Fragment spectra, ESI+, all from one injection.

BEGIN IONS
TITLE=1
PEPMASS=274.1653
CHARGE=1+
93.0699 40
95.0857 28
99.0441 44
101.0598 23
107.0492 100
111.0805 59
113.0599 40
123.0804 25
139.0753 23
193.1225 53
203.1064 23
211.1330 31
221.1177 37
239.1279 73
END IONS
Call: Ion C13H24NO5+, likely [M+NH4]+ of C13H20O5; structure open. Confidence 0.99. Retention 152 s.
Peak assignments: 239.1279 C13H19O4+ loss of H2O + NH3; 221.1177 C13H17O3+ loss of 2 H2O + NH3; 211.1330 C12H19O3+ loss of CH5NO2; 203.1064 C13H15O2+ loss of H9NO3; 193.1225 C12H17O2+ loss of CH7NO3; 139.0753 C8H11O2+ loss of C5H13NO3; 113.0599 C6H9O2+ loss of C7H15NO3; 111.0805 C7H11O+ loss of C6H13NO4; 107.0492 C7H7O+ loss of C6H17NO4; 101.0598 C5H9O2+ loss of C8H15NO3; 99.0441 C5H7O2+ loss of C8H17NO3; 95.0857 C7H11+ loss of C6H13NO5; 93.0699 C7H9+ loss of C6H15NO5

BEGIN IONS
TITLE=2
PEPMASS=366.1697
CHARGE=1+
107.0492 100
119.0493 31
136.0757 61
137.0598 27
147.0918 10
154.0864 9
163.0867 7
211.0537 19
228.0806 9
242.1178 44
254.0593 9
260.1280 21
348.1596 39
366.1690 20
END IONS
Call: Composition C22H24NO4+; not identified further. Confidence 1.00. Retention 154 s.
Peak assignments: 366.1690 precursor; 348.1596 C22H22NO3+ loss of H2O; 260.1280 C15H18NO3+ loss of C7H6O; 242.1178 C15H16NO2+ loss of C7H8O2; 154.0864 C8H12NO2+; 137.0598 C8H9O2+; 136.0757 C8H10NO+; 119.0493 C8H7O+; 107.0492 C7H7O+

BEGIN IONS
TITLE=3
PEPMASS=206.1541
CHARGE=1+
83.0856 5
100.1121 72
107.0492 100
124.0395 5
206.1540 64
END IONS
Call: Ion C13H20NO+, likely [M+H]+ of C13H19NO; structure open. Class: Phenols. Confidence 0.98. Retention 149 s.
Peak assignments: 206.1540 precursor; 107.0492 C7H7O+ loss of C6H13N; 100.1121 C6H14N+ loss of C7H6O; 83.0856 C6H11+ loss of C7H9NO
Possible structures for C13H19NO [M+H]+ (probability): 2-[(cyclohexylamino)methyl]phenol, Oc1ccccc1CNC1CCCCC1 (0.46); something else (0.54)

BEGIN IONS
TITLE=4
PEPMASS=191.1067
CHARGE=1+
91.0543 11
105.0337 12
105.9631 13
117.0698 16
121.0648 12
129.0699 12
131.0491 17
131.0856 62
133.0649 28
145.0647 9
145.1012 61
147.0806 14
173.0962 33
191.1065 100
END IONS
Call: Composition C12H15O2+; not identified further. Confidence 1.00. Retention 158 s.
Peak assignments: 191.1065 precursor; 173.0962 C12H13O+ loss of H2O; 147.0806 C10H11O+ loss of C2H4O; 145.1012 C11H13+ loss of CH2O2; 145.0647 C10H9O+ loss of C2H6O; 133.0649 C9H9O+ loss of C3H6O; 131.0856 C10H11+ loss of C2H4O2; 131.0491 C9H7O+ loss of C3H8O; 129.0699 C10H9+ loss of C2H6O2; 121.0648 C8H9O+ loss of C4H6O; 117.0698 C9H9+ loss of C3H6O2; 105.0337 C7H5O+ loss of C5H10O; 91.0543 C7H7+ loss of C5H8O2

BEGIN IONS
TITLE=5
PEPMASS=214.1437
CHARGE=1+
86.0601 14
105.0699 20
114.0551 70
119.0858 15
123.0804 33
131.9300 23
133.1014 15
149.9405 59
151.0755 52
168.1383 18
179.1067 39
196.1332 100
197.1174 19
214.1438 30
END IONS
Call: Ion C11H20NO3+, likely [M+H]+ of C11H19NO3; structure open. Class: Fatty Acyls. Confidence 0.96. Retention 157 s.
Peak assignments: 214.1438 precursor; 197.1174 C11H17O3+ loss of NH3; 196.1332 C11H18NO2+ loss of H2O; 179.1067 C11H15O2+ loss of H2O + NH3; 168.1383 C10H18NO+ loss of CH2O2; 151.0755 C9H11O2+ loss of C2H9NO; 133.1014 C10H13+ loss of CH7NO3; 119.0858 C9H11+ loss of C2H9NO3; 114.0551 C5H8NO2+ loss of C6H12O; 105.0699 C8H9+ loss of C3H11NO3; 86.0601 C4H8NO+ loss of C7H12O2
Possible structures for C11H19NO3 [M+H]+ (probability): 5-(cyclohexylamino)-5-oxopentanoic acid, O=C(O)CCCC(=O)NC1CCCCC1 (in silico) (0.11); something else (0.89)

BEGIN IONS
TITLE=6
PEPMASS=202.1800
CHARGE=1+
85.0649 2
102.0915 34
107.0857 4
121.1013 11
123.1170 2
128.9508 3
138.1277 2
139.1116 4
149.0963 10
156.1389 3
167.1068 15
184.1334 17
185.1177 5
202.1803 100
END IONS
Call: Composition C11H24NO2+; not identified further. Confidence 1.00. Retention 157 s.
Peak assignments: 202.1803 precursor; 156.1389 C9H18NO+ loss of C2H6O; 139.1116 C9H15O+ loss of C2H9NO; 123.1170 C9H15+ loss of C2H9NO2; 121.1013 C9H13+ loss of C2H11NO2; 107.0857 C8H11+ loss of C3H13NO2; 85.0649 C5H9O+ loss of C6H15NO

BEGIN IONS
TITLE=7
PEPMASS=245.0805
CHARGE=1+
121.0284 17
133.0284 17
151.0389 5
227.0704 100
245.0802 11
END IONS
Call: Ion C14H13O4+, likely [M+H]+ of C14H12O4; structure open. Class: Benzene and substituted derivatives. Confidence 0.98. Retention 150 s.
Peak assignments: 245.0802 precursor; 227.0704 C14H11O3+ loss of H2O; 151.0389 C8H7O3+ loss of C6H6O; 133.0284 C8H5O2+ loss of C6H8O2; 121.0284 C7H5O2+ loss of C7H8O2

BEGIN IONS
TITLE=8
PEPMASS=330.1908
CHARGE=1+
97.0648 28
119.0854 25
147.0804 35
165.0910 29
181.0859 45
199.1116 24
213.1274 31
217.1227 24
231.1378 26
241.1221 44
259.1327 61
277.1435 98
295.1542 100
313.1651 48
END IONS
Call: Ion C16H28NO6+, likely [M+NH4]+ of C16H24O6; structure open. Confidence 0.99. Retention 150 s.
Peak assignments: 313.1651 C16H25O6+ loss of NH3; 295.1542 C16H23O5+ loss of H2O + NH3; 277.1435 C16H21O4+ loss of 2 H2O + NH3; 259.1327 C16H19O3+ loss of H9NO3; 241.1221 C16H17O2+ loss of H11NO4; 231.1378 C15H19O2+ loss of CH9NO4; 217.1227 C14H17O2+ loss of C2H11NO4; 213.1274 C15H17O+ loss of CH11NO5; 199.1116 C14H15O+ loss of C2H13NO5; 181.0859 C10H13O3+ loss of C6H15NO3; 165.0910 C10H13O2+ loss of C6H15NO4; 147.0804 C10H11O+ loss of C6H17NO5; 119.0854 C9H11+; 97.0648 C6H9O+

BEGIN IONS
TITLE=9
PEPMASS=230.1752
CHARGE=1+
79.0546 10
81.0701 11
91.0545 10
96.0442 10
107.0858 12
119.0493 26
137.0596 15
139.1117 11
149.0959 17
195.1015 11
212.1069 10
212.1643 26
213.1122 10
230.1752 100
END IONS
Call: Ion formula probably C12H24NO3+. Confidence 0.89. Retention 158 s.
Peak assignments: 230.1752 precursor; 212.1643 C12H22NO2+ loss of H2O; 149.0959 C10H13O+ loss of C2H11NO2; 139.1117 C9H15O+ loss of C3H9NO2; 119.0493 C8H7O+ loss of C4H17NO2; 107.0858 C8H11+ loss of C4H13NO3; 91.0545 C7H7+ loss of C5H17NO3; 81.0701 C6H9+ loss of C6H15NO3; 79.0546 C6H7+ loss of C6H17NO3

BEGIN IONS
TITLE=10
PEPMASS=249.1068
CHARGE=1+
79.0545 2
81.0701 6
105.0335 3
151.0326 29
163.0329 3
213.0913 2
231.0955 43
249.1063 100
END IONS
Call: Ion C13H17N2OS+, likely [M+H]+ of C13H16N2OS; structure open. Confidence 0.97. Retention 152 s.
Peak assignments: 249.1063 precursor; 231.0955 C13H15N2S+ loss of H2O; 163.0329 C8H7N2S+ loss of C5H10O; 151.0326 C7H7N2S+ loss of C6H10O; 105.0335 C7H5O+ loss of C6H12N2S; 81.0701 C6H9+ loss of C7H8N2OS; 79.0545 C6H7+ loss of C7H10N2OS
Possible structures for C13H16N2OS [M+H]+ (probability): 2-(1,3-benzothiazol-2-ylamino)cyclohexan-1-ol, OC1CCCCC1Nc1nc2ccccc2s1 (0.17); 2-(1,2-benzothiazol-3-ylamino)cyclohexan-1-ol, OC1CCCCC1Nc1nsc2ccccc12 (0.03); something else (0.80)

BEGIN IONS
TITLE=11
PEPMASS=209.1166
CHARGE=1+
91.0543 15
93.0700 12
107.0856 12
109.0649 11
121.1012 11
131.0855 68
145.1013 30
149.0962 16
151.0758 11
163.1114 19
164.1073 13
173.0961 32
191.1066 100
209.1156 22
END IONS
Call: Level 3: related to the [M+H]+ ion of 9a-hydroxy-3,4a,5-trimethyl-5,6,7,8,8a,9-hexahydro-4H-benzo[f][1]benzofuran-2-one, CC1=C2CC3(C)C(C)CCCC3CC2(O)OC1=O, with -C3H6 (-42.0470 Da). Formula C12H16O3, [M+H]+. The formula is firmer than the structure. Retention 159 s.
Peak assignments: 209.1156 precursor; 191.1066 C12H15O2+ loss of H2O; 173.0961 C12H13O+ loss of 2 H2O; 163.1114 C11H15O+ loss of CH2O2; 151.0758 C9H11O2+ loss of C3H6O; 149.0962 C10H13O+ loss of C2H4O2; 145.1013 C11H13+ loss of CH2O2 + H2O; 131.0855 C10H11+ loss of C2H6O3; 121.1012 C9H13+ loss of C3H4O3; 109.0649 C7H9O+ loss of C5H8O2; 107.0856 C8H11+ loss of C4H6O3; 93.0700 C7H9+ loss of C5H8O3; 91.0543 C7H7+ loss of C5H10O3

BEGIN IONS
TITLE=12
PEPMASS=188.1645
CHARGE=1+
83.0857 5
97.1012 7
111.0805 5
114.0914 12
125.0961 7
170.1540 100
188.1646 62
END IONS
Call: Ion C10H22NO2+, likely [M+H]+ of C10H21NO2; structure open. Confidence 0.82. Retention 147 s.
Peak assignments: 188.1646 precursor; 170.1540 C10H20NO+ loss of H2O; 125.0961 C8H13O+ loss of C2H9NO; 114.0914 C6H12NO+ loss of C4H10O; 111.0805 C7H11O+ loss of C3H11NO; 97.1012 C7H13+ loss of C3H9NO2; 83.0857 C6H11+ loss of C4H11NO2

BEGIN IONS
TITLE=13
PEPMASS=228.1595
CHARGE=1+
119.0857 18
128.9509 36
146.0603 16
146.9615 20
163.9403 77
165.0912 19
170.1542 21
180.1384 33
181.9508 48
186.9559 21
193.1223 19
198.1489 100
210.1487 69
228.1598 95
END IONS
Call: Composition C12H22NO3+; not identified further. Confidence 0.93. Retention 148 s.
Peak assignments: 228.1598 precursor; 210.1487 C12H20NO2+ loss of H2O; 198.1489 C11H20NO2+ loss of CH2O; 193.1223 C12H17O2+ loss of H2O + NH3; 180.1384 C11H18NO+ loss of CH4O2; 170.1542 C10H20NO+ loss of C2H2O2; 165.0912 C10H13O2+ loss of C2H9NO; 119.0857 C9H11+ loss of C3H11NO3

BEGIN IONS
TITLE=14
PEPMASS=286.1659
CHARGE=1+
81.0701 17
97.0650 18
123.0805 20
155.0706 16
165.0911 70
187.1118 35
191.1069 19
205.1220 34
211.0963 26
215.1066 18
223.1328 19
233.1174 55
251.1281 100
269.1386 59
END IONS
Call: Ion C14H24NO5+, likely [M+NH4]+ of C14H20O5; structure open. Confidence 0.99. Retention 153 s.
Peak assignments: 269.1386 C14H21O5+ loss of NH3; 251.1281 C14H19O4+ loss of H2O + NH3; 233.1174 C14H17O3+ loss of 2 H2O + NH3; 223.1328 C13H19O3+ loss of CH5NO2; 215.1066 C14H15O2+ loss of H9NO3; 211.0963 C11H15O4+ loss of C3H9NO; 205.1220 C13H17O2+ loss of CH7NO3; 191.1069 C12H15O2+ loss of C2H9NO3; 187.1118 C13H15O+ loss of CH9NO4; 165.0911 C10H13O2+ loss of C4H11NO3; 155.0706 C8H11O3+ loss of C6H13NO2; 97.0650 C6H9O+ loss of C8H15NO4; 81.0701 C6H9+

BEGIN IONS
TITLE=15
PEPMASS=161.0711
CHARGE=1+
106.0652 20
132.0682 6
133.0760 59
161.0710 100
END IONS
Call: Ion C9H9N2O+, likely [M+H]+ of C9H8N2O; structure open. Confidence 1.00. Retention 150 s.
Peak assignments: 161.0710 precursor; 133.0760 C8H9N2+ loss of CO; 132.0682 C8H8N2+•; 106.0652 C7H8N+ loss of C2HNO
Possible structures for C9H8N2O [M+H]+ (probability): N-(1H-indol-3-yl)formamide, O=CNc1c[nH]c2ccccc12 (0.20); 4-(1,3-oxazol-5-yl)aniline, Nc1ccc(-c2cnco2)cc1 (0.04); something else (0.76)

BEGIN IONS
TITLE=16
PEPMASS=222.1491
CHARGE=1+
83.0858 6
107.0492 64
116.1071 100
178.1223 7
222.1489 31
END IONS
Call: Composition C13H20NO2+; not identified further. Confidence 0.99. Retention 158 s.
Peak assignments: 222.1489 precursor; 178.1223 C11H16NO+ loss of C2H4O; 116.1071 C6H14NO+ loss of C7H6O; 107.0492 C7H7O+ loss of C6H13NO; 83.0858 C6H11+ loss of C7H9NO2

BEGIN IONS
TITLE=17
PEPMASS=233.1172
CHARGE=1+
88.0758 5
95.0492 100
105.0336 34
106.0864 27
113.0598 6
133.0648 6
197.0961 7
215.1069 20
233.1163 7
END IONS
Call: Composition C14H17O3+; not identified further. Class: Organooxygen compounds. Confidence 1.00. Retention 158 s.
Peak assignments: 233.1163 precursor; 215.1069 C14H15O2+ loss of H2O; 197.0961 C14H13O+ loss of 2 H2O; 133.0648 C9H9O+ loss of C5H8O2; 113.0598 C6H9O2+ loss of C8H8O; 105.0336 C7H5O+ loss of C7H12O2; 95.0492 C6H7O+ loss of C8H10O2

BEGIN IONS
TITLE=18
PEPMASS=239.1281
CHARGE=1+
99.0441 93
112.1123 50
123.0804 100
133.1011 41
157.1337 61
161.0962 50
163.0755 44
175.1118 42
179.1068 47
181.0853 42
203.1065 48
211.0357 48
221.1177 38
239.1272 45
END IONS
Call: Composition C13H19O4+; not identified further. Confidence 1.00. Retention 157 s.
Peak assignments: 239.1272 precursor; 221.1177 C13H17O3+ loss of H2O; 203.1065 C13H15O2+ loss of 2 H2O; 181.0853 C10H13O3+ loss of C3H6O; 179.1068 C11H15O2+ loss of C2H4O2; 175.1118 C12H15O+ loss of CH2O2 + H2O; 163.0755 C10H11O2+ loss of C3H8O2; 161.0962 C11H13O+ loss of C2H6O3; 133.1011 C10H13+ loss of C3H6O4; 99.0441 C5H7O2+ loss of C8H12O2

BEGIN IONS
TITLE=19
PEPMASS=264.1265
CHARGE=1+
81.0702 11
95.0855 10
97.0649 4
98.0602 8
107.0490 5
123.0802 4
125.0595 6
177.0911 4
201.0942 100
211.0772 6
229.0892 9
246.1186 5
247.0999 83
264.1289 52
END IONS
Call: Composition C11H22NO4S+; not identified further. Confidence 0.97. Retention 155 s.
Peak assignments: 264.1289 precursor; 247.0999 C11H19O4S+ loss of NH3; 229.0892 C11H17O3S+ loss of H2O + NH3; 211.0772 C11H15O2S+ loss of 2 H2O + NH3; 201.0942 C10H17O2S+ loss of CH5NO2; 177.0911 C11H13O2+ loss of H9NO2S; 125.0595 C7H9O2+ loss of C4H13NO2S; 107.0490 C7H7O+ loss of C4H15NO3S; 97.0649 C6H9O+ loss of C5H13NO3S; 95.0855 C7H11+ loss of C4H11NO4S; 81.0702 C6H9+ loss of C5H13NO4S

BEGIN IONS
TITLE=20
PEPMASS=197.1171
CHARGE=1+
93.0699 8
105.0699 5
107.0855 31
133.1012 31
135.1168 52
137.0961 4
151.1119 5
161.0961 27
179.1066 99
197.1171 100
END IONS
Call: [M+H]+ of Loliolide (C11H16O3); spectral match. CC1(C)CC(O)CC2(C)OC(=O)C=C12. Compound class: Organoheterocyclic compounds > Benzofurans. Retention 150 s.
Peak assignments: 197.1171 precursor; 179.1066 C11H15O2+ loss of H2O; 161.0961 C11H13O+ loss of 2 H2O; 151.1119 C10H15O+ loss of CH2O2; 137.0961 C9H13O+ loss of C2H4O2; 135.1168 C10H15+ loss of CH2O3; 133.1012 C10H13+ loss of CH2O2 + H2O; 107.0855 C8H11+ loss of C3H6O3; 105.0699 C8H9+ loss of C3H8O3; 93.0699 C7H9+ loss of C4H8O3

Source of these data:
Species: Marinobacter
Instrument: Q Exactive
Preparation in this study: C18 reversed-phase UHPLC on a Thermo Q Exactive, positive polarity data-dependent MS/MS.
Treatment: iron 3 mM
Dataset: Bacterial inhibitory zone exp 20190118
